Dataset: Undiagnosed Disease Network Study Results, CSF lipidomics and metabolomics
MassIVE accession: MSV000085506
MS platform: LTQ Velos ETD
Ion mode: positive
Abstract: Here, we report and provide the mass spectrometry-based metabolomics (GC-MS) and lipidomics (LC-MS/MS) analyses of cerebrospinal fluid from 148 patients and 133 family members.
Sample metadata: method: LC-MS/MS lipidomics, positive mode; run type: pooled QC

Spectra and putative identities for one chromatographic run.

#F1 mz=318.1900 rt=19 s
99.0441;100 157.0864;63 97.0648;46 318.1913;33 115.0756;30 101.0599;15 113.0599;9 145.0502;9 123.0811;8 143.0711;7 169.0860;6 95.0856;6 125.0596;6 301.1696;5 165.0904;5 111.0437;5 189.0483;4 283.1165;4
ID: Likely formula C15H24O6 ([M+NH4]+, ion C15H28NO6+). Estimated probability 0.92.
Annotated peaks: 95.0856: C7H11+; 97.0648: C6H9O+; 99.0441: C5H7O2+; 101.0599: C5H9O2+; 111.0437: C6H7O2+; 113.0599: C6H9O2+; 115.0756: C6H11O2+; 123.0811: C8H11O+; 125.0596: C7H9O2+; 143.0711: C7H11O3+; 145.0502: C6H9O4+; 157.0864: C8H13O3+; 165.0904: C10H13O2+; 169.0860: C9H13O3+; 318.1913: precursor

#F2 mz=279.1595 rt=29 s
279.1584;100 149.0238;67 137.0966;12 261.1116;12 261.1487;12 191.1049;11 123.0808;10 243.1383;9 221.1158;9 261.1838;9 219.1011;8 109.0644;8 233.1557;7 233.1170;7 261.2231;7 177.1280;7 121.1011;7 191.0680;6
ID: Likely formula C16H22O4 ([M+H]+, ion C16H23O4+). Estimated probability 0.85.
Possible structures for C16H22O4 [M+H]+ (probability): Dibutyl phthalate, CCCCOC(=O)c1ccccc1C(=O)OCCCC (17%); something else (83%)
Annotated peaks: 109.0644: C7H9O+; 121.1011: C9H13+; 123.0808: C8H11O+; 137.0966: C9H13O+; 149.0238: C8H5O3+; 177.1280: C12H17O+; 219.1011: C13H15O3+ (loss of C3H8O); 221.1158: C13H17O3+ (loss of C3H6O); 233.1170: C14H17O3+ (loss of C2H6O); 233.1557: C15H21O2+ (loss of CH2O2); 243.1383: C16H19O2+ (loss of 2 H2O); 261.1487: C16H21O3+ (loss of H2O); 279.1584: precursor

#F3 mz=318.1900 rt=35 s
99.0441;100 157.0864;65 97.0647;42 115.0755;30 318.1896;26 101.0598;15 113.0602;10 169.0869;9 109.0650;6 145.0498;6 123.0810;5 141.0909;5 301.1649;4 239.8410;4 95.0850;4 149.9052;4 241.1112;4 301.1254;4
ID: Likely formula C15H24O6 ([M+NH4]+, ion C15H28NO6+). Estimated probability 0.93.
Annotated peaks: 95.0850: C7H11+; 97.0647: C6H9O+; 99.0441: C5H7O2+; 101.0598: C5H9O2+; 109.0650: C7H9O+; 113.0602: C6H9O2+; 115.0755: C6H11O2+; 123.0810: C8H11O+; 141.0909: C8H13O2+; 145.0498: C6H9O4+; 157.0864: C8H13O3+; 169.0869: C9H13O3+; 301.1649: C15H25O6+ (loss of NH3); 318.1896: precursor

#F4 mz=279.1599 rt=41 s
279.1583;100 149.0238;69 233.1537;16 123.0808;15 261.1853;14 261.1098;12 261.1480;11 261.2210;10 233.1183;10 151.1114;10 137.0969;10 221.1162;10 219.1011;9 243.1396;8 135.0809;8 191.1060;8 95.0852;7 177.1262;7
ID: Likely formula C16H22O4 ([M+H]+, ion C16H23O4+). Estimated probability 0.86.
Possible structures for C16H22O4 [M+H]+ (probability): Dibutyl phthalate, CCCCOC(=O)c1ccccc1C(=O)OCCCC (19%); Octyl hydrogen phthalate, CCCCCCCCOC(=O)c1ccccc1C(=O)O (4%); something else (77%)
Annotated peaks: 95.0852: C7H11+; 123.0808: C8H11O+; 135.0809: C9H11O+; 137.0969: C9H13O+; 149.0238: C8H5O3+; 151.1114: C10H15O+; 177.1262: C12H17O+; 191.1060: C12H15O2+ (loss of C4H8O2); 219.1011: C13H15O3+ (loss of C3H8O); 221.1162: C13H17O3+ (loss of C3H6O); 233.1183: C14H17O3+ (loss of C2H6O); 233.1537: C15H21O2+ (loss of CH2O2); 243.1396: C16H19O2+ (loss of 2 H2O); 261.1480: C16H21O3+ (loss of H2O); 279.1583: precursor

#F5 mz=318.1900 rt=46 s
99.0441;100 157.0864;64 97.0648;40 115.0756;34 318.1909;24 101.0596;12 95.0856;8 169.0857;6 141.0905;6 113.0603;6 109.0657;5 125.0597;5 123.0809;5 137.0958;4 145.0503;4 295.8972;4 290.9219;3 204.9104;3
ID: Likely formula C15H24O6 ([M+NH4]+, ion C15H28NO6+). Estimated probability 0.93.
Annotated peaks: 95.0856: C7H11+; 97.0648: C6H9O+; 99.0441: C5H7O2+; 101.0596: C5H9O2+; 109.0657: C7H9O+; 113.0603: C6H9O2+; 115.0756: C6H11O2+; 123.0809: C8H11O+; 125.0597: C7H9O2+; 137.0958: C9H13O+; 141.0905: C8H13O2+; 145.0503: C6H9O4+; 157.0864: C8H13O3+; 169.0857: C9H13O3+; 318.1909: precursor

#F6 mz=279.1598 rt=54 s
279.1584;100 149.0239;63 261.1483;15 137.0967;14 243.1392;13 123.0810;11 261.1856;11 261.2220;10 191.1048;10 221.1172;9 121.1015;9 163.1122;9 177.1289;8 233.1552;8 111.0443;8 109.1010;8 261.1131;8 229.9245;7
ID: Likely formula C16H22O4 ([M+H]+, ion C16H23O4+). Estimated probability 0.85.
Possible structures for C16H22O4 [M+H]+ (probability): Dibutyl phthalate, CCCCOC(=O)c1ccccc1C(=O)OCCCC (17%); bis(prop-1-ynyl) decanedioate, CC#COC(=O)CCCCCCCCC(=O)OC#CC (4%); something else (79%)
Annotated peaks: 109.1010: C8H13+; 111.0443: C6H7O2+; 121.1015: C9H13+; 123.0810: C8H11O+; 137.0967: C9H13O+; 149.0239: C8H5O3+; 163.1122: C11H15O+; 177.1289: C12H17O+; 221.1172: C13H17O3+ (loss of C3H6O); 233.1552: C15H21O2+ (loss of CH2O2); 243.1392: C16H19O2+ (loss of 2 H2O); 261.1483: C16H21O3+ (loss of H2O); 279.1584: precursor

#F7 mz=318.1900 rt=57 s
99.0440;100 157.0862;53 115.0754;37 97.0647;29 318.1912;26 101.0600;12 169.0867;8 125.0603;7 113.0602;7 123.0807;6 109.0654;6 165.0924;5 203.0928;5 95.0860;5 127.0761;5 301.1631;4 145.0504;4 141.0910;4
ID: Likely formula C15H24O6 ([M+NH4]+, ion C15H28NO6+). Estimated probability 0.93.
Annotated peaks: 95.0860: C7H11+; 97.0647: C6H9O+; 99.0440: C5H7O2+; 101.0600: C5H9O2+; 109.0654: C7H9O+; 113.0602: C6H9O2+; 115.0754: C6H11O2+; 123.0807: C8H11O+; 125.0603: C7H9O2+; 127.0761: C7H11O2+; 141.0910: C8H13O2+; 145.0504: C6H9O4+; 157.0862: C8H13O3+; 165.0924: C10H13O2+; 169.0867: C9H13O3+; 203.0928: C9H15O5+; 301.1631: C15H25O6+ (loss of NH3); 318.1912: precursor

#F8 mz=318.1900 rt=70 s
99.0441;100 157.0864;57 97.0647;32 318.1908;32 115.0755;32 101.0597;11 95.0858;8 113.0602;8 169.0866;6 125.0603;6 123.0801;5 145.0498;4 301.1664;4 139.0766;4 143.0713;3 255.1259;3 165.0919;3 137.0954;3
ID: Likely formula C15H24O6 ([M+NH4]+, ion C15H28NO6+). Estimated probability 0.93.
Annotated peaks: 95.0858: C7H11+; 97.0647: C6H9O+; 99.0441: C5H7O2+; 101.0597: C5H9O2+; 113.0602: C6H9O2+; 115.0755: C6H11O2+; 123.0801: C8H11O+; 125.0603: C7H9O2+; 157.0864: C8H13O3+; 169.0866: C9H13O3+; 318.1908: precursor

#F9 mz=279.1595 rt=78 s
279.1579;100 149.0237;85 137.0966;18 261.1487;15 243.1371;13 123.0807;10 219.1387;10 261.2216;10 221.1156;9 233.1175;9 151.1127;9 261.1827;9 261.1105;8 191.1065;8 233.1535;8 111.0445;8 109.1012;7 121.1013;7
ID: Likely formula C16H22O4 ([M+H]+, ion C16H23O4+). Class: Benzene and substituted derivatives. Estimated probability 0.93.
Possible structures for C16H22O4 [M+H]+ (probability): Dibutyl phthalate, CCCCOC(=O)c1ccccc1C(=O)OCCCC (30%); Diisobutyl phthalate, CC(C)COC(=O)c1ccccc1C(=O)OCC(C)C (7%); MEHP, CCCCC(CC)COC(=O)c1ccccc1C(=O)O (6%); Octyl hydrogen phthalate, CCCCCCCCOC(=O)c1ccccc1C(=O)O (5%); something else (52%)
Annotated peaks: 109.1012: C8H13+; 111.0445: C6H7O2+; 121.1013: C9H13+; 123.0807: C8H11O+; 137.0966: C9H13O+; 149.0237: C8H5O3+; 151.1127: C10H15O+; 191.1065: C12H15O2+ (loss of C4H8O2); 219.1387: C14H19O2+ (loss of C2H4O2); 233.1175: C14H17O3+ (loss of C2H6O); 233.1535: C15H21O2+ (loss of CH2O2); 243.1371: C16H19O2+ (loss of 2 H2O); 261.1487: C16H21O3+ (loss of H2O); 279.1579: precursor

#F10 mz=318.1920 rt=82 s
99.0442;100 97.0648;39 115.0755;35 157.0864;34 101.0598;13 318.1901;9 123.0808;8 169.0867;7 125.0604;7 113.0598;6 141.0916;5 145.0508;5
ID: Likely formula C15H24O6 ([M+NH4]+, ion C15H28NO6+). Estimated probability 0.93.
Annotated peaks: 97.0648: C6H9O+; 99.0442: C5H7O2+; 101.0598: C5H9O2+; 113.0598: C6H9O2+; 115.0755: C6H11O2+; 123.0808: C8H11O+; 125.0604: C7H9O2+; 141.0916: C8H13O2+; 145.0508: C6H9O4+; 157.0864: C8H13O3+; 169.0867: C9H13O3+; 318.1901: precursor

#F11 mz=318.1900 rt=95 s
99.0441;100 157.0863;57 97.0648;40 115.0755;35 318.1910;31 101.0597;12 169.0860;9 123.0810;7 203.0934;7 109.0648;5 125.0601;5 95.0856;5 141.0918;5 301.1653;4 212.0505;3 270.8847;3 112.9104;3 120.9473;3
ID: Likely formula C15H24O6 ([M+NH4]+, ion C15H28NO6+). Estimated probability 0.93.
Annotated peaks: 95.0856: C7H11+; 97.0648: C6H9O+; 99.0441: C5H7O2+; 101.0597: C5H9O2+; 109.0648: C7H9O+; 115.0755: C6H11O2+; 123.0810: C8H11O+; 125.0601: C7H9O2+; 141.0918: C8H13O2+; 157.0863: C8H13O3+; 169.0860: C9H13O3+; 301.1653: C15H25O6+ (loss of NH3); 318.1910: precursor

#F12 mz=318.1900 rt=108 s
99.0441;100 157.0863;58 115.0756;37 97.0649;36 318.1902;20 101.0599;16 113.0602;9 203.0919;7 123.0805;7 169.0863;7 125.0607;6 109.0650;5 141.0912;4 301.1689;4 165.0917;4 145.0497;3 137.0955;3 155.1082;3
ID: Likely formula C15H24O6 ([M+NH4]+, ion C15H28NO6+). Estimated probability 0.93.
Annotated peaks: 97.0649: C6H9O+; 99.0441: C5H7O2+; 101.0599: C5H9O2+; 109.0650: C7H9O+; 113.0602: C6H9O2+; 115.0756: C6H11O2+; 123.0805: C8H11O+; 125.0607: C7H9O2+; 141.0912: C8H13O2+; 157.0863: C8H13O3+; 169.0863: C9H13O3+; 203.0919: C9H15O5+; 318.1902: precursor

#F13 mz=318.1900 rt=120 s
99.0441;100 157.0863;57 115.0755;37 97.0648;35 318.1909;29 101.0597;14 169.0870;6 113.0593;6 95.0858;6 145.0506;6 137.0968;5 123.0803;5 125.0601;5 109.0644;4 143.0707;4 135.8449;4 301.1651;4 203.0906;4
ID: Likely formula C15H24O6 ([M+NH4]+, ion C15H28NO6+). Estimated probability 0.93.
Annotated peaks: 95.0858: C7H11+; 97.0648: C6H9O+; 99.0441: C5H7O2+; 101.0597: C5H9O2+; 109.0644: C7H9O+; 113.0593: C6H9O2+; 115.0755: C6H11O2+; 123.0803: C8H11O+; 125.0601: C7H9O2+; 137.0968: C9H13O+; 143.0707: C7H11O3+; 145.0506: C6H9O4+; 157.0863: C8H13O3+; 169.0870: C9H13O3+; 318.1909: precursor

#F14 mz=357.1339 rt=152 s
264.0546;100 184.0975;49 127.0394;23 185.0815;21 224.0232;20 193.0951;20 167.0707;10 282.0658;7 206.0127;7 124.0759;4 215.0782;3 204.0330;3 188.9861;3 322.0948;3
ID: [M+NH4]+ of topiramate (C12H21NO8S); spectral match. CC1(C)OC2COC3(COS(N)(=O)=O)OC(C)(C)OC3C2O1 No standard was run, so an isomer is possible.
Annotated peaks: 127.0394: C6H7O3+; 167.0707: C9H11O3+; 184.0975: C9H14NO3+; 185.0815: C9H13O4+; 224.0232: C6H10NO6S+; 264.0546: C9H14NO6S+ (loss of C3H11NO2); 282.0658: C9H16NO7S+ (loss of C3H9NO); 322.0948: C12H20NO7S+ (loss of H2O + NH3)

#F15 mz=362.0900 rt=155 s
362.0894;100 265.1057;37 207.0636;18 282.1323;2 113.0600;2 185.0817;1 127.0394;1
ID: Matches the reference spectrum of topiramate. Formula C12H21NO8S, ion [M+Na]+, structure CC1(C)OC2COC3(COS(N)(=O)=O)OC(C)(C)OC3C2O1. Stereochemistry is not determined.
Annotated peaks: 113.0600: C6H9O2+; 185.0817: C9H13O4+; 207.0636: C9H12NaO4+; 265.1057: C12H18NaO5+ (loss of H3NO3S); 282.1323: C12H21NNaO5+ (loss of SO3); 362.0894: precursor

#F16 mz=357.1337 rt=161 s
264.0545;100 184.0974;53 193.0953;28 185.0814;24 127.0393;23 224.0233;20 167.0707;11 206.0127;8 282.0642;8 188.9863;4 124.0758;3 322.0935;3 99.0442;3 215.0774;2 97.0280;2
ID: Putatively topiramate (C12H21NO8S, [M+NH4]+): CC1(C)OC2COC3(COS(N)(=O)=O)OC(C)(C)OC3C2O1 Stereochemistry is not determined.
Annotated peaks: 99.0442: C5H7O2+; 127.0393: C6H7O3+; 167.0707: C9H11O3+; 184.0974: C9H14NO3+; 185.0814: C9H13O4+; 224.0233: C6H10NO6S+; 264.0545: C9H14NO6S+ (loss of C3H11NO2); 282.0642: C9H16NO7S+ (loss of C3H9NO); 322.0935: C12H20NO7S+ (loss of H2O + NH3)

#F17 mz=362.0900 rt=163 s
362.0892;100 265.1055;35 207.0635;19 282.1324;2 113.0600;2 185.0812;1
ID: [M+Na]+, C12H21NO8S, CC1(C)OC2COC3(COS(N)(=O)=O)OC(C)(C)OC3C2O1, topiramate [level 2] Regioisomers cannot be ruled out by MS2.
Annotated peaks: 113.0600: C6H9O2+; 185.0812: C9H13O4+; 207.0635: C9H12NaO4+; 265.1055: C12H18NaO5+ (loss of H3NO3S); 282.1324: C12H21NNaO5+ (loss of SO3); 362.0892: precursor

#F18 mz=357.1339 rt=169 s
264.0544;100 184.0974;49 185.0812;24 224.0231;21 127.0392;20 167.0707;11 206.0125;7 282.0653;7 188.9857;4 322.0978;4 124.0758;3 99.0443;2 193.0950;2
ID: Neutral formula C12H21NO8S ([M+NH4]+); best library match topiramate, SMILES CC1(C)OC2COC3(COS(N)(=O)=O)OC(C)(C)OC3C2O1. A positional isomer or stereoisomer could give the same spectrum.
Annotated peaks: 99.0443: C5H7O2+; 127.0392: C6H7O3+; 167.0707: C9H11O3+; 184.0974: C9H14NO3+; 185.0812: C9H13O4+; 224.0231: C6H10NO6S+; 264.0544: C9H14NO6S+ (loss of C3H11NO2); 282.0653: C9H16NO7S+ (loss of C3H9NO); 322.0978: C12H20NO7S+ (loss of H2O + NH3)

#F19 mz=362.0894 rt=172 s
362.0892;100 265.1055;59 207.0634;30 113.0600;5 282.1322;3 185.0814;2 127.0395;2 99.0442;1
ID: C12H21NO8S, seen as [M+Na]+. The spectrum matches topiramate, CC1(C)OC2COC3(COS(N)(=O)=O)OC(C)(C)OC3C2O1 (MSI level 2). No standard was run, so an isomer is possible.
Annotated peaks: 113.0600: C6H9O2+; 185.0814: C9H13O4+; 207.0634: C9H12NaO4+; 265.1055: C12H18NaO5+ (loss of H3NO3S); 282.1322: C12H21NNaO5+ (loss of SO3); 362.0892: precursor

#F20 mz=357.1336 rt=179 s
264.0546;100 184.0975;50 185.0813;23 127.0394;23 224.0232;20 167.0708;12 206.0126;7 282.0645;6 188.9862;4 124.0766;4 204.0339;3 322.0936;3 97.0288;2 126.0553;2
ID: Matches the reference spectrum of topiramate. Formula C12H21NO8S, ion [M+NH4]+, structure CC1(C)OC2COC3(COS(N)(=O)=O)OC(C)(C)OC3C2O1. A positional isomer or stereoisomer could give the same spectrum.
Annotated peaks: 127.0394: C6H7O3+; 167.0708: C9H11O3+; 184.0975: C9H14NO3+; 185.0813: C9H13O4+; 224.0232: C6H10NO6S+; 264.0546: C9H14NO6S+ (loss of C3H11NO2); 282.0645: C9H16NO7S+ (loss of C3H9NO); 322.0936: C12H20NO7S+ (loss of H2O + NH3)

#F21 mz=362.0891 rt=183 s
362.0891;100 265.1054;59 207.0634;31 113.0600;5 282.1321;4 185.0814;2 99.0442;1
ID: [M+Na]+ of topiramate (C12H21NO8S); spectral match. CC1(C)OC2COC3(COS(N)(=O)=O)OC(C)(C)OC3C2O1 Regioisomers cannot be ruled out by MS2.
Annotated peaks: 113.0600: C6H9O2+; 185.0814: C9H13O4+; 207.0634: C9H12NaO4+; 265.1054: C12H18NaO5+ (loss of H3NO3S); 282.1321: C12H21NNaO5+ (loss of SO3); 362.0891: precursor

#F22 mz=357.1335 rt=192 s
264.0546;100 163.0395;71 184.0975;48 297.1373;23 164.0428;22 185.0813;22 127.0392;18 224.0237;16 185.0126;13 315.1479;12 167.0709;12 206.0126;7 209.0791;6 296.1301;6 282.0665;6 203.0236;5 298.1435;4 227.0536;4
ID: Tentative: topiramate (C12H21NO8S, [M+NH4]+), O(CC12OCC3OC(C)(C)OC3C1OC(C)(C)O2)S(N)(=O)=O, or a close isomer.
Annotated peaks: 127.0392: C6H7O3+; 167.0709: C9H11O3+; 184.0975: C9H14NO3+; 185.0813: C9H13O4+; 224.0237: C6H10NO6S+; 264.0546: C9H14NO6S+ (loss of C3H11NO2); 282.0665: C9H16NO7S+ (loss of C3H9NO)

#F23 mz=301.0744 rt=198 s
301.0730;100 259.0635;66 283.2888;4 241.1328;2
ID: [M+H]+ of C16H13ClN2O2: Clobazam, CN1C(=O)CC(=O)N(c2ccccc2)c2cc(Cl)ccc21. Estimated probability 0.95.
Possible structures for C16H13ClN2O2 [M+H]+ (probability): Clobazam, CN1C(=O)CC(=O)N(c2ccccc2)c2cc(Cl)ccc21 (95%); something else (5%)
Annotated peaks: 259.0635: C14H12ClN2O+ (loss of C2H2O); 301.0730: precursor

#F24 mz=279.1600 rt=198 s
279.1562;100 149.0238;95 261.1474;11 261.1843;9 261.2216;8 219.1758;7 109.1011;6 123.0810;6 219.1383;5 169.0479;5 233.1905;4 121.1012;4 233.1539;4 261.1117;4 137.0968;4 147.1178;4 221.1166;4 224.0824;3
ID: Likely formula C16H22O4 ([M+H]+, ion C16H23O4+). Estimated probability 0.95.
Annotated peaks: 109.1011: C8H13+; 121.1012: C9H13+; 123.0810: C8H11O+; 149.0238: C8H5O3+; 219.1383: C14H19O2+ (loss of C2H4O2); 233.1539: C15H21O2+ (loss of CH2O2); 261.1474: C16H21O3+ (loss of H2O)

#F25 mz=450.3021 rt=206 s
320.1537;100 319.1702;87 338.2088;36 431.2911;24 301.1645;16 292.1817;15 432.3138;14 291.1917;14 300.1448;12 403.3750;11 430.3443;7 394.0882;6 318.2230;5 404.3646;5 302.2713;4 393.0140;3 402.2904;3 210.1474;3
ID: No annotation.

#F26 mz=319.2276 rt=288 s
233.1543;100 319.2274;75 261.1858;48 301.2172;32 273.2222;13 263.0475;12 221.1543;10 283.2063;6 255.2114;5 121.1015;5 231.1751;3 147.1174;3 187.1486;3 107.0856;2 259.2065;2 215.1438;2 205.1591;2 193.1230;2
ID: Ion formula C20H31O3+; adduct and structure open. Estimated probability 1.00.
Annotated peaks: 121.1015: C9H13+; 221.1543: C14H21O2+ (loss of C6H10O); 233.1543: C15H21O2+ (loss of C5H10O); 255.2114: C19H27+ (loss of CH2O2 + H2O); 261.1858: C17H25O2+ (loss of C3H6O); 273.2222: C19H29O+ (loss of CH2O2); 283.2063: C20H27O+ (loss of 2 H2O); 301.2172: C20H29O2+ (loss of H2O); 319.2274: precursor

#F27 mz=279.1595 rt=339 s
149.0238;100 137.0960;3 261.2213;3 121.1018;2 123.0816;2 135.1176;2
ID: Neutral formula C16H22O4 ([M+H]+); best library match Dibutyl phthalate, SMILES CCCCOC(=O)c1ccccc1C(=O)OCCCC. A positional isomer or stereoisomer could give the same spectrum.
Annotated peaks: 121.1018: C9H13+; 123.0816: C8H11O+; 135.1176: C10H15+; 137.0960: C9H13O+; 149.0238: C8H5O3+

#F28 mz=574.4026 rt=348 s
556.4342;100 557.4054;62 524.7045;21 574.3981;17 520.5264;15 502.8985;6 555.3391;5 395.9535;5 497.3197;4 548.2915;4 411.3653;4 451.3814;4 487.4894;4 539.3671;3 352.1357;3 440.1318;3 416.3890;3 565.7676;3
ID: Unassigned.

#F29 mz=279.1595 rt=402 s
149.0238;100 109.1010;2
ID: Likely formula C16H22O4 ([M+H]+, ion C16H23O4+). Class: Benzene and substituted derivatives. Estimated probability 0.96.
Possible structures for C16H22O4 [M+H]+ (probability): Dibutyl phthalate, CCCCOC(=O)c1ccccc1C(=O)OCCCC (30%); Diisobutyl phthalate, CC(C)COC(=O)c1ccccc1C(=O)OCC(C)C (5%); Octyl hydrogen phthalate, CCCCCCCCOC(=O)c1ccccc1C(=O)O (5%); something else (60%)
Annotated peaks: 149.0238: C8H5O3+
